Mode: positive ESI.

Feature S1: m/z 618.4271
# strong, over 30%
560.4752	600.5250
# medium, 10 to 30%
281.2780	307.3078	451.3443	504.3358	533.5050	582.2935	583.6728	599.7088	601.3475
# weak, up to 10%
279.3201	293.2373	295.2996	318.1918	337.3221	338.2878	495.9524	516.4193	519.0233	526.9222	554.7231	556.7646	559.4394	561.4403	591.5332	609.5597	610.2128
Unknown. Observed at 10.4 min.

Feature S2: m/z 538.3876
# strong, over 30%
104.1072 [C5H14NO+]	184.0740 [C5H15NO4P+]
# medium, 10 to 30%
520.3776 [C27H55NO6P+ (H2O lost)]	538.3878 [precursor]
# weak, up to 10%
258.1115	355.3224
lysophosphatidylcholine; LPC 19:0; C27H56NO7P; [M+H]+. Observed at 10.4 min.

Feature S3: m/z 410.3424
# strong, over 30%
410.3427 [precursor]
# medium, 10 to 30%
100.1123 [C6H14N+]	311.2380 [C22H31O+ (C6H13N lost)]
# weak, up to 10%
93.0701 [C7H9+]	95.0858 [C7H11+]	98.0966 [C6H12N+]	107.0856 [C8H11+]	117.0700 [C9H9+]	119.0856 [C9H11+]	121.1014 [C9H13+]	131.0860 [C10H11+]	133.1014 [C10H13+]	135.1172 [C10H15+]	145.1012 [C11H13+]	147.1174 [C11H15+]	159.1176 [C12H15+]	161.1330 [C12H17+]	168.1391 [C10H18NO+]	171.1174 [C13H15+]	173.1334 [C13H17+]	175.1494 [C13H19+]	187.1488 [C14H19+]	227.1798 [C17H23+]	234.1857 [C15H24NO+]	248.2020 [C16H26NO+]	269.2274 [C20H29+]	293.2267 [C22H29+]	328.2646 [C22H34NO+ (C6H10 lost)]
Likely formula C28H43NO ([M+H]+, ion C28H44NO+). Observed at 10.9 min.

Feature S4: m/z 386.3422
# strong, over 30%
386.3427 [precursor]
# medium, 10 to 30%
100.1123 [C6H14N+]	287.2379 [C20H31O+ (C6H13N lost)]
# weak, up to 10%
95.0856 [C7H11+]	98.0965 [C6H12N+]	119.0860 [C9H11+]	121.1014 [C9H13+]	133.1017 [C10H13+]	135.1172 [C10H15+]	163.1483 [C12H19+]	168.1388 [C10H18NO+]	177.1643 [C13H21+]	182.1547 [C11H20NO+]	189.1644 [C14H21+]	191.1801 [C14H23+]	196.1706 [C12H22NO+]	203.1801 [C15H23+]	205.1955 [C15H25+]	222.1863 [C14H24NO+]	224.2018 [C14H26NO+]	236.2016 [C15H26NO+]	245.2271 [C18H29+]	248.2020 [C16H26NO+]	250.2185	259.2430 [C19H31+]	264.2329 [C17H30NO+]	269.2272 [C20H29+]	304.2646 [C20H34NO+ (C6H10 lost)]
Likely formula C26H43NO ([M+H]+, ion C26H44NO+). Observed at 11.2 min.

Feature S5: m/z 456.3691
# strong, over 30%
184.1338 [C10H18NO2+]	246.1707 [C12H24NO4+]	255.2327 [C16H31O2+]
# weak, up to 10%
102.0551 [C4H8NO2+]	164.0922
Tentative composition C26H50NO5+. Observed at 10.6 min.

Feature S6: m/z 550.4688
# strong, over 30%
133.0863
# medium, 10 to 30%
95.0857 [C7H11+]	97.1014 [C7H13+]	111.1170 [C8H15+]	177.1128	283.1764 [C12H27O7+]
# weak, up to 10%
109.1016 [C8H13+]	117.0913 [C6H13O2+]	123.1168 [C9H15+]	125.1331 [C9H17+]	137.1322	151.0967	195.1236 [C8H19O5+]	239.1506	533.4384
Likely formula C30H60O7 ([M+NH4]+, ion C30H64NO7+). Class: Organooxygen compounds. Observed at 11.3 min.
Candidates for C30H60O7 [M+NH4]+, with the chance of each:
- 0.48 CCCCCCCCC=CCCCCCCCCOCCOCCOCCOCCOCCOCCO
- 0.52 other

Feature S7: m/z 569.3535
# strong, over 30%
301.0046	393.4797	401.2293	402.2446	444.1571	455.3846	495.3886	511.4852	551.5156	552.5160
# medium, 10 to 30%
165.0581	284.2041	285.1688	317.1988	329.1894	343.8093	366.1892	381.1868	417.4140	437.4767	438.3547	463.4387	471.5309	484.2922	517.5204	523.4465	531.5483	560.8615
No annotation. Observed at 11.2 min.

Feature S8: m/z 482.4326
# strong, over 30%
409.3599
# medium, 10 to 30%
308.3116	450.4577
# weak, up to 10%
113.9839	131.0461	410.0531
Not annotated. Observed at 10.2 min.

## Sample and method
Sample origin: Homo sapiens
Instrument: LTQ Orbitrap Velos
Sample: treatment: SARS-CoV-2 infection (USA-WA1/2020); strain: HEK293T-ACE2; material: cells
Project: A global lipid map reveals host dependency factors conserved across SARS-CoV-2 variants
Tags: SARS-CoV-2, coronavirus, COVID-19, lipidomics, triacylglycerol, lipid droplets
